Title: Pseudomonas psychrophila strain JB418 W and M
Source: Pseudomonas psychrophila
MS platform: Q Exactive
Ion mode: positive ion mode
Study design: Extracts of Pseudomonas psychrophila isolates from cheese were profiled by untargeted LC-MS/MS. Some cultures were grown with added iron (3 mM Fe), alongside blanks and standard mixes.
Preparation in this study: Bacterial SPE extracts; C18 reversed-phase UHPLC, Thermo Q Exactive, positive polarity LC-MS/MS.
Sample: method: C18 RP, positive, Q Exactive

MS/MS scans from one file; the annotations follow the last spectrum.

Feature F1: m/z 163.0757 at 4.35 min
{163.0755, 19} <C10H11O2+ (precursor)>
{135.1169, 4}
{135.0805, 15} <C9H11O+ (CO lost)>
{113.9639, 6}
{107.0493, 31} <C7H7O+ (C3H4O lost)>
{105.0336, 100} <C7H5O+ (C3H6O lost)>
Feature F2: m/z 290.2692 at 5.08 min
{290.2692, 100} <C16H36NO3+ (precursor)>
{243.2507, 2}
{242.2482, 39} <C15H32NO+ (CH4O2 lost)>
{122.0811, 7} <C4H12NO3+>
{92.0463, 2}
{90.9767, 3}
{88.0758, 10} <C4H10NO+>
{86.0598, 2} <C4H8NO+>
{74.0603, 10} <C3H8NO+>
{58.0657, 3} <C3H8N+>
{57.0703, 5} <C4H9+>
{56.0500, 7} <C3H6N+>
Feature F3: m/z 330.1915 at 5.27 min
{249.1279, 7}
{138.1281, 22} <C9H16N+>
{133.0483, 7}
{123.1170, 100} <C9H15+>
{116.0710, 8} <C5H10NO2+>
{115.0389, 19} <C5H7O3+>
{98.9840, 8}
{81.0701, 51} <C6H9+>
{79.0544, 7} <C6H7+>
{70.0656, 10} <C4H8N+>
{69.0703, 10} <C5H9+>
{64.9779, 10}
{60.9080, 7}
{56.0500, 13} <C3H6N+>
Feature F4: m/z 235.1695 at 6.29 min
{235.1694, 100} <C15H23O2+ (precursor)>
{230.9563, 3}
{219.9653, 3}
{212.9468, 6}
{179.1068, 33} <C11H15O2+ (C4H8 lost)>
{146.0994, 3}
{84.9599, 6}
{75.0982, 2}
{57.0704, 21} <C4H9+>
{55.9599, 2}
{52.0530, 2}
Feature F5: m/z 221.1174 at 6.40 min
{221.1172, 82} <C13H17O3+ (precursor)>
{203.1067, 15} <C13H15O2+ (H2O lost)>
{179.1066, 94} <C11H15O2+ (C2H2O lost)>
{177.1726, 7}
{175.1123, 8} <C12H15O+ (CH2O2 lost)>
{175.0288, 10}
{165.0548, 100} <C9H9O3+ (C4H8 lost)>
{161.0964, 35} <C11H13O+ (C2H4O2 lost)>
{157.0169, 8}
{137.0597, 21} <C8H9O2+ (C5H8O lost)>
{90.9769, 36}
{57.0704, 32} <C4H9+>
Feature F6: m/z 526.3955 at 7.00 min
{517.5364, 8}
{473.9787, 6}
{428.0486, 6}
{404.9440, 7}
{341.1796, 20}
{316.2024, 7}
{177.1128, 8} <C8H17O4+>
{147.0654, 16} <C6H11O4+>
{133.0860, 50} <C6H13O3+>
{131.8443, 6}
{131.0704, 14} <C6H11O3+>
{103.0759, 8} <C5H11O2+>
{103.0391, 100} <C4H7O3+>
{93.8557, 6}
{91.8688, 9}
{89.0598, 60} <C4H9O2+>
{87.0441, 22} <C4H7O2+>
{86.0566, 6}
{56.9298, 6}
Feature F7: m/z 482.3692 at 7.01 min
{402.2137, 6}
{297.1548, 35} <C12H25O8+>
{279.1440, 12}
{251.1496, 12} <C11H23O6+>
{191.0917, 8} <C8H15O5+>
{177.1125, 14} <C8H17O4+>
{175.0962, 10} <C8H15O4+>
{163.0970, 11} <C7H15O4+>
{135.9840, 7}
{133.0863, 35} <C6H13O3+>
{131.0704, 18} <C6H11O3+>
{103.0391, 100} <C4H7O3+>
{89.0598, 84} <C4H9O2+>
{87.0442, 30} <C4H7O2+>
Feature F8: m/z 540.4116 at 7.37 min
{341.1809, 19} <C14H29O9+>
{295.1750, 6} <C13H27O7+>
{235.1179, 8} <C10H19O6+>
{207.1228, 6} <C9H19O5+>
{200.9526, 6}
{191.0920, 6} <C8H15O5+>
{177.1127, 11} <C8H17O4+>
{147.0657, 12} <C6H11O4+>
{133.0860, 46} <C6H13O3+>
{131.0706, 13} <C6H11O3+>
{103.0755, 7} <C5H11O2+>
{103.0392, 100} <C4H7O3+>
{89.0599, 70} <C4H9O2+>
{87.0442, 25} <C4H7O2+>
{64.9778, 8}
Feature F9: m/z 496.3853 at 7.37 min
{329.0858, 7}
{297.1557, 35}
{257.7261, 7}
{251.1509, 16}
{177.1124, 15} <C8H17O4+>
{163.0964, 8} <C7H15O4+>
{147.0660, 11} <C6H11O4+>
{136.9274, 6}
{133.0861, 31} <C6H13O3+>
{131.0705, 28} <C6H11O3+>
{103.0748, 7} <C5H11O2+>
{103.0392, 100} <C4H7O3+>
{89.0599, 83} <C4H9O2+>
{87.0444, 27} <C4H7O2+>
Feature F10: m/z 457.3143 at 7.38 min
{457.3142, 100} <C23H46NaO7+ (precursor)>
{399.3089, 5} <C21H44NaO5+ (C2H2O2 lost)>
{383.0623, 3}
{276.1161, 4}
{275.1107, 49} <C10H20NaO7+>
{251.2220, 2}
{217.1055, 5} <C8H18NaO5+>
{143.9038, 2}
{123.0420, 3} <C5H8NaO2+>
{96.1221, 2}
Feature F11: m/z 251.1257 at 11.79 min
{251.1257, 95} <C12H20NaO4+ (precursor)>
{193.0836, 100} <C9H14NaO3+ (C3H6O lost)>
{138.8941, 8}
{122.8568, 7}
{89.9325, 7}
Feature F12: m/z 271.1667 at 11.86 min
{271.1671, 100} <C14H19N6+ (precursor)>
{254.2497, 11}
{254.1407, 23} <C14H16N5+ (NH3 lost)>
{231.1241, 6}
{230.1407, 45} <C12H16N5+ (C2H3N lost)>
{229.8210, 6}
{213.1143, 14} <C12H13N4+ (C2H6N2 lost)>
{195.8419, 6}
{189.1134, 14} <C10H13N4+ (C4H6N2 lost)>
{148.0871, 44} <C8H10N3+>
{135.0037, 12}
{124.0870, 37} <C6H10N3+>
{120.0353, 5}
{119.9051, 5}
{108.8805, 5}
{107.0603, 8} <C6H7N2+>

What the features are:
F1 (163.0757): Ion formula C10H11O2+; adduct and structure open.
Ranked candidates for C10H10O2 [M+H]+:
- 40% Allyl benzoate, C=CCOC(=O)c1ccccc1
- 11% 1-phenylbutane-1,2-dione, CCC(=O)C(=O)c1ccccc1
- 49% something else
F2 (290.2692): Ion formula C16H36NO3+; adduct and structure open. Likely class: Organonitrogen compounds.
F3 (330.1915): Likely formula C16H27NO6 ([M+H]+, ion C16H28NO6+).
F4 (235.1695): Likely formula C15H22O2 ([M+H]+, ion C15H23O2+).
Ranked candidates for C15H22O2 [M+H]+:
- 47% 3,5-Ditert-butyl-4-hydroxybenzaldehyde, CC(C)(C)c1cc(C=O)cc(C(C)(C)C)c1O
- 9% 3,5-Di-tert-butylsalicylaldehyde, CC(C)(C)c1cc(C=O)c(O)c(C(C)(C)C)c1
- 4% butan-2-yl 4-tert-butylbenzoate, CCC(C)OC(=O)c1ccc(C(C)(C)C)cc1
- 40% something else
F5 (221.1174): Ion formula C13H17O3+; adduct and structure open.
F6 (526.3955): Likely formula C26H52O9 ([M+NH4]+, ion C26H56NO9+). Likely class: Carboxylic acids and derivatives.
Ranked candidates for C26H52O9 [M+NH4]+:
- 12% CCCCCCCCCCCCOC(=O)COCCOCCOCCOCCOCCOCCO (in silico)
- 88% something else
F7 (482.3692): Likely formula C24H48O8 ([M+NH4]+, ion C24H52NO8+). Likely class: Carboxylic acids and derivatives.
F8 (540.4116): Likely formula C27H54O9 ([M+NH4]+, ion C27H58NO9+). Likely class: Carboxylic acids and derivatives.
Ranked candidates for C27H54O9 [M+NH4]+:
- 13% CCCCCCCCCCCCCOCCOCCOCCOCCOCCOCCOCC(=O)O
- 87% something else
F9 (496.3853): Likely formula C25H50O8 ([M+NH4]+, ion C25H54NO8+). Likely class: Carboxylic acids and derivatives.
Ranked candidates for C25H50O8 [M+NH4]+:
- 7% CCCCCCCCCCCCCOCCOCCOCCOCCOCCOCC(=O)O
- 3% CCCCCCCCCCCCCOC(=O)COCCOCCOCCOCCOCCO (in silico)
- 90% something else
F10 (457.3143): Likely formula C23H46O7 ([M+Na]+, ion C23H46NaO7+).
Ranked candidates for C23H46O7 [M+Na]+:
- 26% CCCCCCCCCCCCCOCCOCCOCCOCCOCC(=O)O
- 74% something else
F11 (251.1257): Ion formula C12H20NaO4+; adduct and structure open.
F12 (271.1667): Tentative composition C14H19N6+.
